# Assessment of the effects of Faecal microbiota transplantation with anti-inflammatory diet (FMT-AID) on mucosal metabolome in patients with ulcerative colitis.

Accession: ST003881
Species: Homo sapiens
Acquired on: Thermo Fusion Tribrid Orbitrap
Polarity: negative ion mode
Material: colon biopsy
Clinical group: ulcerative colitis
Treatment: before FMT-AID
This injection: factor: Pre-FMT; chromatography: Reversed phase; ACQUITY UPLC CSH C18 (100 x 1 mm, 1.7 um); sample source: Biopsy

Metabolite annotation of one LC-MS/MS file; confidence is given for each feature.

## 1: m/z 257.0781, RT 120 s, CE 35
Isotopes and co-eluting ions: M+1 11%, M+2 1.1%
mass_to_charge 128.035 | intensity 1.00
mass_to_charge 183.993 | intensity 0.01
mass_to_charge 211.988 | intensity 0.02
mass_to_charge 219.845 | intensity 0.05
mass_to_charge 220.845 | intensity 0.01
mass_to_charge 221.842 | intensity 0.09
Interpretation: Composition C10H13N2O6-; not identified further.
Assigned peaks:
  128.035: C5H6NO3-

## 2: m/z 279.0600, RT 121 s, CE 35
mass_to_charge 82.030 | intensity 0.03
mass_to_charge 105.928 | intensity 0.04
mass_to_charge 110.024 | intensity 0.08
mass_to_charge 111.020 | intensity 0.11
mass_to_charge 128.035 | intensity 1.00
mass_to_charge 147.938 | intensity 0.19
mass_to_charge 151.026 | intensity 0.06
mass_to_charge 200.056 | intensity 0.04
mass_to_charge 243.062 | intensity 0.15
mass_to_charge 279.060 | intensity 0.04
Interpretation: Composition C10H12N2NaO6-; not identified further. This ion alone may not settle the call.
Assigned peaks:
  110.024: C5H4NO2-
  111.020: C4H3N2O2-
  128.035: C5H6NO3-
  243.062: C9H11N2O6-
  279.060: precursor

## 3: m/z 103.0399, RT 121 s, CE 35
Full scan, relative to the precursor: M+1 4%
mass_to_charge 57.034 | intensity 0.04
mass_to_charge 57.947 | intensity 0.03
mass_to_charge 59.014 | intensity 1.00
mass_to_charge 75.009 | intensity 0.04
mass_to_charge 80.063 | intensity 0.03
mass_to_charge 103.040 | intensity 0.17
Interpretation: Composition C4H7O3-; not identified further.
Assigned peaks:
  59.014: C2H3O2-
  75.009: C2H3O3-
  103.040: precursor

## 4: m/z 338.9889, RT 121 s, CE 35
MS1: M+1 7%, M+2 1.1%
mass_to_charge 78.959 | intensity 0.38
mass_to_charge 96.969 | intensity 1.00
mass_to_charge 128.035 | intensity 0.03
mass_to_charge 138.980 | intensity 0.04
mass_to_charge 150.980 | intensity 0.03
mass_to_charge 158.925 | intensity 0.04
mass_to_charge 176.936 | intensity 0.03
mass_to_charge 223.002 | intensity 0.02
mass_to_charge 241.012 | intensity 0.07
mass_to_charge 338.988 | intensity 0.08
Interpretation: Ion C6H13O12P2-, likely [M-H]- of C6H14O12P2; structure open. Class: Organooxygen compounds.
Candidates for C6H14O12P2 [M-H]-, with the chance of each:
  Fosfructose, O=P(O)(O)OCC1OC(O)(COP(=O)(O)O)C(O)C1O: 0.30
  1,6-di-O-phosphono-fructose, O=C(COP(=O)(O)O)C(O)C(O)C(O)COP(=O)(O)O: 0.14
  Fructose 2,6-bisphosphate, O=P(O)(O)OCC1OC(CO)(OP(=O)(O)O)C(O)C1O: 0.13
  other: 0.43
Assigned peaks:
  78.959: O3P-
  96.969: H2O4P-
  138.980: C2H4O5P-
  241.012: C6H10O8P-
  338.988: precursor

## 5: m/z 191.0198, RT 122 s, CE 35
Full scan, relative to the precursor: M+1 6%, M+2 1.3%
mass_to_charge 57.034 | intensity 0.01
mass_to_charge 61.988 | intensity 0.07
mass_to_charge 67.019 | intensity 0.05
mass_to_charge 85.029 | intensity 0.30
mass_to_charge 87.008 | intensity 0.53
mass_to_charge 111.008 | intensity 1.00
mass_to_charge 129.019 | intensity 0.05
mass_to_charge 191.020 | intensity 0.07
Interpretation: Neutral formula C6H8O7 ([M-H]-); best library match Citric acid, SMILES O=C(O)CC(O)(CC(=O)O)C(=O)O. (Organic acids and derivatives > Carboxylic acids and derivatives).
Assigned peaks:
  57.034: C3H5O-
  67.019: C4H3O-
  85.029: C4H5O2-
  87.008: C3H3O3-
  111.008: C5H3O3-
  129.019: C5H5O4-
  191.020: precursor

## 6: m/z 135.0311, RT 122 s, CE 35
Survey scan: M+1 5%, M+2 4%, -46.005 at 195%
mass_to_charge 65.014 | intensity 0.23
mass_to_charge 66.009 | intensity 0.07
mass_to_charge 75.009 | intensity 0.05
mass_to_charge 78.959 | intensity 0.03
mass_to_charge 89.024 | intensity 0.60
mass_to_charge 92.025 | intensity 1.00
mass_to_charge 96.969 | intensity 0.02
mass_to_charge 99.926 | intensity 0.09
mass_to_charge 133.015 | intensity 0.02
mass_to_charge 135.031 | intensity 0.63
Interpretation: Composition C5H3N4O-; not identified further.
Assigned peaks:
  65.014: C3HN2-
  92.025: C4H2N3-
  135.031: precursor

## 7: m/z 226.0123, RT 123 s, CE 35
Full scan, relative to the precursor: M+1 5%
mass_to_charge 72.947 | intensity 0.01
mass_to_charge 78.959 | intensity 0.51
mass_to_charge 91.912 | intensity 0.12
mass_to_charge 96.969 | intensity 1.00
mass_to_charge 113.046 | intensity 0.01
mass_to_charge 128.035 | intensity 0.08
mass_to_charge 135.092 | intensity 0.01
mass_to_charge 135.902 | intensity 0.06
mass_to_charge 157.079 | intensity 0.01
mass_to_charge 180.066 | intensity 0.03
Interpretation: Ion C5H9NO7P-, likely [M-H]- of C5H10NO7P; structure open. Class: Carboxylic acids and derivatives.
Candidates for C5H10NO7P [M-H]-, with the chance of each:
  gamma-Glutamyl phosphate, NC(CCC(=O)OP(=O)(O)O)C(=O)O: 0.29
  other: 0.71
Assigned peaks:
  78.959: O3P-
  96.969: H2O4P-
  128.035: C5H6NO3-

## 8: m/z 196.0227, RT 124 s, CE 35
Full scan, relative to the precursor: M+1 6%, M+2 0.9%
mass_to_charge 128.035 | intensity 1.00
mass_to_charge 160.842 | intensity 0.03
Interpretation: Composition C6H7NNaO5-; not identified further. Class: Carboxylic acids and derivatives. This ion alone may not settle the call.
Assigned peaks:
  128.035: C5H6NO3-

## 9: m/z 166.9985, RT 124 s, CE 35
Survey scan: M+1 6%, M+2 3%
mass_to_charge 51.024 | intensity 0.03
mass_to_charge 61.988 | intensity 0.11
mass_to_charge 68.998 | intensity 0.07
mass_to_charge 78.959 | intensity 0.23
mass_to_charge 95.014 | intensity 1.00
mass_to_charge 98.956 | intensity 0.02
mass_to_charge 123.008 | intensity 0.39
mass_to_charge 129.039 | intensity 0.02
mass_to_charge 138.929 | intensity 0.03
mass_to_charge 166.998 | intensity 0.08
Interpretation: Composition C7H3O5-; not identified further.
Assigned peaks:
  68.998: C3HO2-
  95.014: C5H3O2-
  166.998: precursor

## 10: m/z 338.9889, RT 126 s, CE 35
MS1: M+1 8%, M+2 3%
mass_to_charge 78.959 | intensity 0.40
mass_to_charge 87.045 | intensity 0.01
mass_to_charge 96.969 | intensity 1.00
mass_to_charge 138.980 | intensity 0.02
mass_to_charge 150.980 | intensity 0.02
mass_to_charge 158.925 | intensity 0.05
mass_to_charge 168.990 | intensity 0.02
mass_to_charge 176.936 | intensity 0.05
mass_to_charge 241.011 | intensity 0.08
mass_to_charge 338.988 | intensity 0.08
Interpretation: Ion C6H13O12P2-, likely [M-H]- of C6H14O12P2; structure open. Class: Organooxygen compounds.
Candidates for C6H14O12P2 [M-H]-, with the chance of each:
  Fosfructose, O=P(O)(O)OCC1OC(O)(COP(=O)(O)O)C(O)C1O: 0.30
  1,6-di-O-phosphono-fructose, O=C(COP(=O)(O)O)C(O)C(O)C(O)COP(=O)(O)O: 0.14
  Fructose 2,6-bisphosphate, O=P(O)(O)OCC1OC(CO)(OP(=O)(O)O)C(O)C1O: 0.13
  other: 0.43
Assigned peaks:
  78.959: O3P-
  96.969: H2O4P-
  241.011: C6H10O8P-
  338.988: precursor

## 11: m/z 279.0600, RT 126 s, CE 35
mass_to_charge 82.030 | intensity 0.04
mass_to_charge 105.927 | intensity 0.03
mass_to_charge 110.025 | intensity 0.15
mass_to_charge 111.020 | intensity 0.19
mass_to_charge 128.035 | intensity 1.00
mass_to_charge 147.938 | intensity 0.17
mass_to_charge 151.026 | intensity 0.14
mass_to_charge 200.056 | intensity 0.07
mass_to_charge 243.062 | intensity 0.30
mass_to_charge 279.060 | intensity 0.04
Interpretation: Composition C10H12N2NaO6-; not identified further. This ion alone may not settle the call.
Assigned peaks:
  110.025: C5H4NO2-
  111.020: C4H3N2O2-
  128.035: C5H6NO3-
  200.056: C8H10NO5-
  243.062: C9H11N2O6-
  279.060: precursor

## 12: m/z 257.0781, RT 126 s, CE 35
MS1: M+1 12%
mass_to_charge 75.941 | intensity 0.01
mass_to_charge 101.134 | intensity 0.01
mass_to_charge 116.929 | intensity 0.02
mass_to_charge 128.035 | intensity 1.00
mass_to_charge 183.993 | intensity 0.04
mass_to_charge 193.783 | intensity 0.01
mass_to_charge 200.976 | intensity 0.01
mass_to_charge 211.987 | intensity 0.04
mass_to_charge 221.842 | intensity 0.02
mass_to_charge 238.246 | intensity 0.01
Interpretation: Composition C10H13N2O6-; not identified further.
Assigned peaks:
  128.035: C5H6NO3-

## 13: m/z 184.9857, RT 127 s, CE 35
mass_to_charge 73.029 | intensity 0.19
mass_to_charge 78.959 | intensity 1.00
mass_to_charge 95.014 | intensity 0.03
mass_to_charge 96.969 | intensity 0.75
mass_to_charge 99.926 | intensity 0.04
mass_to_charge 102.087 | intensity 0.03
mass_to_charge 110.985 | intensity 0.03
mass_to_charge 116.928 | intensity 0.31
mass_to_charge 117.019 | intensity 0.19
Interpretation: Ion C3H6O7P-, likely [M-H]- of C3H7O7P; structure open.
Candidates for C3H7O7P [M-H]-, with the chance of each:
  2-phosphoglyceric acid, O=C(O)C(CO)OP(=O)(O)O: 0.34
  3-phosphoglyceric acid, O=C(O)C(O)COP(=O)(O)O: 0.30
  phosphono 2,3-dihydroxypropanoate, O=C(OP(=O)(O)O)C(O)CO: 0.04
  other: 0.32
Assigned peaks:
  73.029: C3H5O2-
  78.959: O3P-
  96.969: H2O4P-

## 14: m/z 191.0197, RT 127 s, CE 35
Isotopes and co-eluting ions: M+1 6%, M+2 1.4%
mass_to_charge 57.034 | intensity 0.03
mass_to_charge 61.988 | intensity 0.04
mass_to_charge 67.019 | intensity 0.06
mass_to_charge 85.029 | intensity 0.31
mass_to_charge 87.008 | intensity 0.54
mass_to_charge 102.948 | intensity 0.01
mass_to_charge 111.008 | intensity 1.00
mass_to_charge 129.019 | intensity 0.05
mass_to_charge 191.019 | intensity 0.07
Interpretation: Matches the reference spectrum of Citric acid. Formula C6H8O7, ion [M-H]-, structure O=C(O)CC(O)(CC(=O)O)C(=O)O.
Assigned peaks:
  57.034: C3H5O-
  67.019: C4H3O-
  85.029: C4H5O2-
  87.008: C3H3O3-
  111.008: C5H3O3-
  129.019: C5H5O4-
  191.019: precursor

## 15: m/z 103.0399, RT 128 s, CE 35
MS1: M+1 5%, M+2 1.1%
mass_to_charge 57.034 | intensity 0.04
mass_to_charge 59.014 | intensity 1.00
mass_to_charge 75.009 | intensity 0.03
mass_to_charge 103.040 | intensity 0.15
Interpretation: Composition C4H7O3-; not identified further.
Assigned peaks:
  57.034: C3H5O-
  59.014: C2H3O2-
  103.040: precursor

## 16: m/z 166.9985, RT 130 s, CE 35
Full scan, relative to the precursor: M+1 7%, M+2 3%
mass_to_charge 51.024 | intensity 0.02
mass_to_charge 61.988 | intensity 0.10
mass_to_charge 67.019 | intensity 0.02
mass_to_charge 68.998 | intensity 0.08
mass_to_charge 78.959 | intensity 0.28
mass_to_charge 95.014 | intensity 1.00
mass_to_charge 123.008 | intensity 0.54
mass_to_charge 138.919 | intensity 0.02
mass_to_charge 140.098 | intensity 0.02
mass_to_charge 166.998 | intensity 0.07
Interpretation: Ion C7H3O5-, likely [M-H]- of C7H4O5; structure open.
Candidates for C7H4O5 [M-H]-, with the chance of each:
  6-hydroxy-3,4-dioxocyclohexa-1,5-diene-1-carboxylic acid, O=C(O)C1=CC(=O)C(=O)C=C1O: 0.37
  6-formyl-4-oxopyran-2-carboxylic acid, O=Cc1cc(=O)cc(C(=O)O)o1: 0.10
  2-oxo-3-(5-oxofuran-2-ylidene)propanoic acid, O=C1C=CC(=CC(=O)C(=O)O)O1: 0.07
  3-(2,5-dioxofuran-3-yl)prop-2-enoic acid, O=C(O)C=CC1=CC(=O)OC1=O: 0.04
  other: 0.42
Assigned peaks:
  68.998: C3HO2-
  95.014: C5H3O2-
  166.998: precursor

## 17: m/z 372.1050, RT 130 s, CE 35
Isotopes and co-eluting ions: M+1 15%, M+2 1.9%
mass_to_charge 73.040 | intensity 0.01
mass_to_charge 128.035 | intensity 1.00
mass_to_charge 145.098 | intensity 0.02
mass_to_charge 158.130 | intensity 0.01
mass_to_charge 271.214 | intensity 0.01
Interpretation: Best formula C14H19N3O9 as [M-H]-; not identified further.
Assigned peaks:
  128.035: C5H6NO3-

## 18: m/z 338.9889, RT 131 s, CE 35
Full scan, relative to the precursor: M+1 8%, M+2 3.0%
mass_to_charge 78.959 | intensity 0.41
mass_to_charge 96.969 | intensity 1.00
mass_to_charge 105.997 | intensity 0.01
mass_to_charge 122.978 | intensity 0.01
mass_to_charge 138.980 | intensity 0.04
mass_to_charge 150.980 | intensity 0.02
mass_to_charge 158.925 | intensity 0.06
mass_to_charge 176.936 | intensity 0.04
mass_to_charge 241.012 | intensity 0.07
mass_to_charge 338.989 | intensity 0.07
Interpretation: Ion C6H13O12P2-, likely [M-H]- of C6H14O12P2; structure open. Class: Organooxygen compounds.
Candidates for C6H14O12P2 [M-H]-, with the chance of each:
  Fosfructose, O=P(O)(O)OCC1OC(O)(COP(=O)(O)O)C(O)C1O: 0.30
  1,6-di-O-phosphono-fructose, O=C(COP(=O)(O)O)C(O)C(O)C(O)COP(=O)(O)O: 0.14
  Fructose 2,6-bisphosphate, O=P(O)(O)OCC1OC(CO)(OP(=O)(O)O)C(O)C1O: 0.13
  other: 0.43
Assigned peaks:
  78.959: O3P-
  96.969: H2O4P-
  241.012: C6H10O8P-
  338.989: precursor

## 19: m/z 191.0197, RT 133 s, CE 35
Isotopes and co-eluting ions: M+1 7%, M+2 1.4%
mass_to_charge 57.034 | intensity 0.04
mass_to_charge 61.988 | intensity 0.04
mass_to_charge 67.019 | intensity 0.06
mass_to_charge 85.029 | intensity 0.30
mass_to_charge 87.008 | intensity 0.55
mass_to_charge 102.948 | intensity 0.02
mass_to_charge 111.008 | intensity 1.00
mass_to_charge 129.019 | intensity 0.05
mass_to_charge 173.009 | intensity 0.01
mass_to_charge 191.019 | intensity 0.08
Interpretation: [M-H]- of Citric acid (C6H8O7); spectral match. O=C(O)CC(O)(CC(=O)O)C(=O)O Isomers are not excluded.
Assigned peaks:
  57.034: C3H5O-
  67.019: C4H3O-
  85.029: C4H5O2-
  87.008: C3H3O3-
  111.008: C5H3O3-
  129.019: C5H5O4-
  191.019: precursor

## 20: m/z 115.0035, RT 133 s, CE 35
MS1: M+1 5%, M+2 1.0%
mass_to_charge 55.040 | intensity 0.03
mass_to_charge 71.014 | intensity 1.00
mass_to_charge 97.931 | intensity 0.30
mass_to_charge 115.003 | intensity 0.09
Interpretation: Ion C4H3O4-, likely [M-H]- of C4H4O4; structure open.
Candidates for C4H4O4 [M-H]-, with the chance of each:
  Fumaric acid, O=C(O)C=CC(=O)O: 0.36
  2-oxooxetane-3-carboxylic acid, O=C(O)C1COC1=O: 0.04
  other: 0.60
Assigned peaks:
  71.014: C3H3O2-
  115.003: precursor

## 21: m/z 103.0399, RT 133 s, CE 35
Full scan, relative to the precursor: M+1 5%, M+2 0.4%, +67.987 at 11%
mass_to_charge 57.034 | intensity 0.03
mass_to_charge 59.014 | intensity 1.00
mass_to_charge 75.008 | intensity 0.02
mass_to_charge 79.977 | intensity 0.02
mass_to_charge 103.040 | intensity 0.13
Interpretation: Composition C4H7O3-; not identified further.
Assigned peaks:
  59.014: C2H3O2-
  103.040: precursor

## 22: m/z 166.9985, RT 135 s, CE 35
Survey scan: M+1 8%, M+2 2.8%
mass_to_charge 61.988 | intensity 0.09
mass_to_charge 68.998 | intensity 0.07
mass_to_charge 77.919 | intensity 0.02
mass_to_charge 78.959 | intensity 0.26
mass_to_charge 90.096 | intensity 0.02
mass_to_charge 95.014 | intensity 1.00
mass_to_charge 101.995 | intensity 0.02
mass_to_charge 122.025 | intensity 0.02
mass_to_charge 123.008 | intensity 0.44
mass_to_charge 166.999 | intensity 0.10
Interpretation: Ion C7H3O5-, likely [M-H]- of C7H4O5; structure open.
Candidates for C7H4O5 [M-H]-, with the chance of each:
  6-hydroxy-3,4-dioxocyclohexa-1,5-diene-1-carboxylic acid, O=C(O)C1=CC(=O)C(=O)C=C1O: 0.37
  6-formyl-4-oxopyran-2-carboxylic acid, O=Cc1cc(=O)cc(C(=O)O)o1: 0.10
  2-oxo-3-(5-oxofuran-2-ylidene)propanoic acid, O=C1C=CC(=CC(=O)C(=O)O)O1: 0.07
  3-(2,5-dioxofuran-3-yl)prop-2-enoic acid, O=C(O)C=CC1=CC(=O)OC1=O: 0.04
  other: 0.42
Assigned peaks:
  68.998: C3HO2-
  95.014: C5H3O2-
  166.999: precursor

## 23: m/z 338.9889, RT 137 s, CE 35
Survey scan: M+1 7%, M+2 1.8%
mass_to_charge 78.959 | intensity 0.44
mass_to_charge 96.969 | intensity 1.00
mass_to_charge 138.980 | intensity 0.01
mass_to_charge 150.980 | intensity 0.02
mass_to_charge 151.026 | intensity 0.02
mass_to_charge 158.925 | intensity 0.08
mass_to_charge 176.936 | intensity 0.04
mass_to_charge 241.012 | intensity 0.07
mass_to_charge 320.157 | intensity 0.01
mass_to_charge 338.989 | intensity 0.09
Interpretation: Ion C6H13O12P2-, likely [M-H]- of C6H14O12P2; structure open.
Candidates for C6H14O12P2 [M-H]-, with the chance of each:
  Fosfructose, O=P(O)(O)OCC1OC(O)(COP(=O)(O)O)C(O)C1O: 0.30
  1,6-di-O-phosphono-fructose, O=C(COP(=O)(O)O)C(O)C(O)C(O)COP(=O)(O)O: 0.14
  Fructose 2,6-bisphosphate, O=P(O)(O)OCC1OC(CO)(OP(=O)(O)O)C(O)C1O: 0.13
  other: 0.43
Assigned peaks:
  78.959: O3P-
  96.969: H2O4P-
  241.012: C6H10O8P-
  338.989: precursor

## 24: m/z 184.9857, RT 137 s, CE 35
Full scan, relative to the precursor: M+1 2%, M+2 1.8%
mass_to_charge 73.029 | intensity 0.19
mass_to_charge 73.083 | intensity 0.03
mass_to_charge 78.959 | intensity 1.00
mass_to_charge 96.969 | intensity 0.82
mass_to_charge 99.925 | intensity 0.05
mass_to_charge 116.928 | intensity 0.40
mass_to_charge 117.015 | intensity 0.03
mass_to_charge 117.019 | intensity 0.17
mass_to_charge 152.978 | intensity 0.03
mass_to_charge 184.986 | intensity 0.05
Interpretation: Ion C3H6O7P-, likely [M-H]- of C3H7O7P; structure open.
Candidates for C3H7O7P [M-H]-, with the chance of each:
  2-phosphoglyceric acid, O=C(O)C(CO)OP(=O)(O)O: 0.34
  3-phosphoglyceric acid, O=C(O)C(O)COP(=O)(O)O: 0.30
  phosphono 2,3-dihydroxypropanoate, O=C(OP(=O)(O)O)C(O)CO: 0.04
  other: 0.32
Assigned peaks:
  73.029: C3H5O2-
  78.959: O3P-
  96.969: H2O4P-
  184.986: precursor

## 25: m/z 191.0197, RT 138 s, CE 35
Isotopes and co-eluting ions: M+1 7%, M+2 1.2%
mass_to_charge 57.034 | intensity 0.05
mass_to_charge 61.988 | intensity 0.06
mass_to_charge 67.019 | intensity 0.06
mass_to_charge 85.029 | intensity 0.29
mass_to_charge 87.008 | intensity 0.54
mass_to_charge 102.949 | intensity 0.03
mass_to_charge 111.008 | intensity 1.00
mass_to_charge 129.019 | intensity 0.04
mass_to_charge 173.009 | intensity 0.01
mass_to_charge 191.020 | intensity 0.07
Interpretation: Putatively Citric acid (C6H8O7, [M-H]-): O=C(O)CC(O)(CC(=O)O)C(=O)O. Class: Organic acids and derivatives / Carboxylic acids and derivatives.
Assigned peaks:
  57.034: C3H5O-
  67.019: C4H3O-
  85.029: C4H5O2-
  87.008: C3H3O3-
  111.008: C5H3O3-
  129.019: C5H5O4-
  191.020: precursor

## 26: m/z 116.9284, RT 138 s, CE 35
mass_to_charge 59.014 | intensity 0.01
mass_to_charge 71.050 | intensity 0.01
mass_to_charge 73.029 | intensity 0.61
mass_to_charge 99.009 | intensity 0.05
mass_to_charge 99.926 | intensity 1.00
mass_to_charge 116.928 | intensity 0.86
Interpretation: Unassigned.

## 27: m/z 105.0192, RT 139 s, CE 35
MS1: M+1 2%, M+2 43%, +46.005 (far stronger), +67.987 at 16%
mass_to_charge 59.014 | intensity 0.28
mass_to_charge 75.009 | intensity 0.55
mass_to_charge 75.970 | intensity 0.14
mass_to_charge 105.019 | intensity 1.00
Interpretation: Composition C3H5O4-; not identified further.
Assigned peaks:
  59.014: C2H3O2-
  75.009: C2H3O3-
  105.019: precursor

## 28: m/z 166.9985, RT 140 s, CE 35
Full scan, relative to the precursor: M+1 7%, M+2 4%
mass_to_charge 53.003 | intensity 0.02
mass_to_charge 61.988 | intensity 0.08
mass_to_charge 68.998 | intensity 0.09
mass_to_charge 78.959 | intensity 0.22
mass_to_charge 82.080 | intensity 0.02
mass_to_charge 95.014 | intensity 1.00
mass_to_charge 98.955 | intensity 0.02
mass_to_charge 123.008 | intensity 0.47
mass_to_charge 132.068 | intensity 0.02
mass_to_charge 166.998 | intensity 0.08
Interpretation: Ion C7H3O5-, likely [M-H]- of C7H4O5; structure open.
Candidates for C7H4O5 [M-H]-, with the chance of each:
  6-hydroxy-3,4-dioxocyclohexa-1,5-diene-1-carboxylic acid, O=C(O)C1=CC(=O)C(=O)C=C1O: 0.37
  6-formyl-4-oxopyran-2-carboxylic acid, O=Cc1cc(=O)cc(C(=O)O)o1: 0.10
  2-oxo-3-(5-oxofuran-2-ylidene)propanoic acid, O=C1C=CC(=CC(=O)C(=O)O)O1: 0.07
  3-(2,5-dioxofuran-3-yl)prop-2-enoic acid, O=C(O)C=CC1=CC(=O)OC1=O: 0.04
  other: 0.42
Assigned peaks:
  68.998: C3HO2-
  95.014: C5H3O2-
  166.998: precursor

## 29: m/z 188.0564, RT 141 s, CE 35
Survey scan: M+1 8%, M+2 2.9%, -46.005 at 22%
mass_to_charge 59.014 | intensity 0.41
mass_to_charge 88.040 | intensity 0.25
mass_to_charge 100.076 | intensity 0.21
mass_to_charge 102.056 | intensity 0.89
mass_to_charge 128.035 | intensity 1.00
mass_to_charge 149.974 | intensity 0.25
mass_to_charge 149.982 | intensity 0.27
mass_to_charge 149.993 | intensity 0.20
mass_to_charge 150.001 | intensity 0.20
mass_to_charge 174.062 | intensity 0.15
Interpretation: Composition C7H10NO5-; not identified further. Class: Carboxylic acids and derivatives.
Assigned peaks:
  59.014: C2H3O2-
  88.040: C3H6NO2-
  100.076: C5H10NO-
  102.056: C4H8NO2-
  128.035: C5H6NO3-

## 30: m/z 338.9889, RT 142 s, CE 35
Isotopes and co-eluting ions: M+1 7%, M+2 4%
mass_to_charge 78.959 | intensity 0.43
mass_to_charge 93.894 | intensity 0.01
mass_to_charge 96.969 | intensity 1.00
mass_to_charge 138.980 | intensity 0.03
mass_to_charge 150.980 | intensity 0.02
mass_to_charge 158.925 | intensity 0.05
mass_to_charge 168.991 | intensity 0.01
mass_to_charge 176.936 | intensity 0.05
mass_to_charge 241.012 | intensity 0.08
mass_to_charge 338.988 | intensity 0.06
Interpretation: Ion C6H13O12P2-, likely [M-H]- of C6H14O12P2; structure open. Class: Organooxygen compounds.
Candidates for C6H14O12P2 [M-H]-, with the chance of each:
  Fosfructose, O=P(O)(O)OCC1OC(O)(COP(=O)(O)O)C(O)C1O: 0.30
  1,6-di-O-phosphono-fructose, O=C(COP(=O)(O)O)C(O)C(O)C(O)COP(=O)(O)O: 0.14
  Fructose 2,6-bisphosphate, O=P(O)(O)OCC1OC(CO)(OP(=O)(O)O)C(O)C1O: 0.13
  other: 0.43
Assigned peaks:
  78.959: O3P-
  96.969: H2O4P-
  241.012: C6H10O8P-
  338.988: precursor

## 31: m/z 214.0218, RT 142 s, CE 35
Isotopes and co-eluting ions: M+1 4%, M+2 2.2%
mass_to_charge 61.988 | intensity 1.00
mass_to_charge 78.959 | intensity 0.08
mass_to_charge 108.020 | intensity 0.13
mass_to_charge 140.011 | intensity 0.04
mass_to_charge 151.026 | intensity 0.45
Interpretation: Ion formula probably C5H4N5O5-.
Assigned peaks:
  108.020: C4H2N3O-

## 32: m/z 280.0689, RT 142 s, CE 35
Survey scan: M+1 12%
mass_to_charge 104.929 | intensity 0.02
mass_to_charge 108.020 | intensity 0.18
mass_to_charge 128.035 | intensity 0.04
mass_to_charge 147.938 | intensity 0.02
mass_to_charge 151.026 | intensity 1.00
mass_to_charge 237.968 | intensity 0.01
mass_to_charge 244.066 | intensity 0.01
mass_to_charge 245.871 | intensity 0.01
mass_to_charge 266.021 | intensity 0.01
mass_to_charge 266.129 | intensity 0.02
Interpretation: Ion C10H10N5O5-, likely [M-H]- of C10H11N5O5; structure open. Class: Carboxylic acids and derivatives.
Assigned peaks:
  108.020: C4H2N3O-
  151.026: C5H3N4O2-

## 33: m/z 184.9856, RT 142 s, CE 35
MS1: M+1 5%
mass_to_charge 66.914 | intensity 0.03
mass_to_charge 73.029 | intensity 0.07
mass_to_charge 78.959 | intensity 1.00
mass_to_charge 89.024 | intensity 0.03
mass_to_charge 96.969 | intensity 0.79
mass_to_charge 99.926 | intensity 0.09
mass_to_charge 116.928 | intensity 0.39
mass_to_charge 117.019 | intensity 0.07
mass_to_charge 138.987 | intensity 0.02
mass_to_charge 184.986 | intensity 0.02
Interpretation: Ion C3H6O7P-, likely [M-H]- of C3H7O7P; structure open.
Candidates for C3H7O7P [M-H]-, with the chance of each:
  2-phosphoglyceric acid, O=C(O)C(CO)OP(=O)(O)O: 0.34
  3-phosphoglyceric acid, O=C(O)C(O)COP(=O)(O)O: 0.30
  phosphono 2,3-dihydroxypropanoate, O=C(OP(=O)(O)O)C(O)CO: 0.04
  other: 0.32
Assigned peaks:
  73.029: C3H5O2-
  78.959: O3P-
  96.969: H2O4P-
  184.986: precursor

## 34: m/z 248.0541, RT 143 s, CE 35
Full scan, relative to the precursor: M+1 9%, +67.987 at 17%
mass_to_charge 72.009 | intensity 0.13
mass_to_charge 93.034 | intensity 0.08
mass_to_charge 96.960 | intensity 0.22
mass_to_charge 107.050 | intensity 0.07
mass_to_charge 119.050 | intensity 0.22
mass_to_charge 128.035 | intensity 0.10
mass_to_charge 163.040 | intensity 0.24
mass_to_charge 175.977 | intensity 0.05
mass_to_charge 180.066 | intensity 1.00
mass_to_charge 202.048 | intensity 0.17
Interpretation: Composition C10H11NNaO5-; not identified further. This ion alone may not settle the call.
Assigned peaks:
  72.009: C2H2NO2-
  93.034: C6H5O-
  107.050: C7H7O-
  119.050: C8H7O-
  128.035: C5H6NO3-
  163.040: C9H7O3-
  180.066: C9H10NO3-
  202.048: C9H9NNaO3-

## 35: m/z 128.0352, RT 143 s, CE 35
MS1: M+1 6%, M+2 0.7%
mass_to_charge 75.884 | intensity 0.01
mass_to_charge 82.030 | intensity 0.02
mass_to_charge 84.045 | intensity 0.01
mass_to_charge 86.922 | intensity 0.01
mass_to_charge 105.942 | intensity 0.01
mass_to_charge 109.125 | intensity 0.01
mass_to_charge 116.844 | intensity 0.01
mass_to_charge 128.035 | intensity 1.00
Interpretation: Composition C5H6NO3-; not identified further.
Assigned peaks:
  82.030: C4H4NO-
  84.045: C4H6NO-
  128.035: precursor

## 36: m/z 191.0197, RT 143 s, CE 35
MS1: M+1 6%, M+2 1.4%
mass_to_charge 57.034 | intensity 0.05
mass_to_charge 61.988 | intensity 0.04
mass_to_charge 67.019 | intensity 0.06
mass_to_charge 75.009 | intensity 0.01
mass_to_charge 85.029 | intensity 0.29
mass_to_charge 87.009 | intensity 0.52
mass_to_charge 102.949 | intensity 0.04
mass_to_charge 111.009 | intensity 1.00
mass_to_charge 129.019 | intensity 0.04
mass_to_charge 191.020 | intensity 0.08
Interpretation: Citric acid, C6H8O7, [M-H]-, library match (level 2). SMILES O=C(O)CC(O)(CC(=O)O)C(=O)O Stereochemistry is not determined. (Carboxylic acids and derivatives).
Assigned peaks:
  57.034: C3H5O-
  67.019: C4H3O-
  85.029: C4H5O2-
  87.009: C3H3O3-
  111.009: C5H3O3-
  129.019: C5H5O4-
  191.020: precursor

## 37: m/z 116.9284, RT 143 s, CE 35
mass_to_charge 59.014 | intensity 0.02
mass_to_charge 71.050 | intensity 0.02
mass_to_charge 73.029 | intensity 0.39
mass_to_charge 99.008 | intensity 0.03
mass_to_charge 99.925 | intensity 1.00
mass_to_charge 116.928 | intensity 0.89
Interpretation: Unknown.

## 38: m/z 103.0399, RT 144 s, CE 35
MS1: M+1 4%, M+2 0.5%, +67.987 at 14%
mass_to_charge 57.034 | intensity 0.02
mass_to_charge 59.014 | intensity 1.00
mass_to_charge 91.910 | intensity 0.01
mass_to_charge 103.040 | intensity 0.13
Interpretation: Composition C4H7O3-; not identified further.
Assigned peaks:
  59.014: C2H3O2-
  103.040: precursor
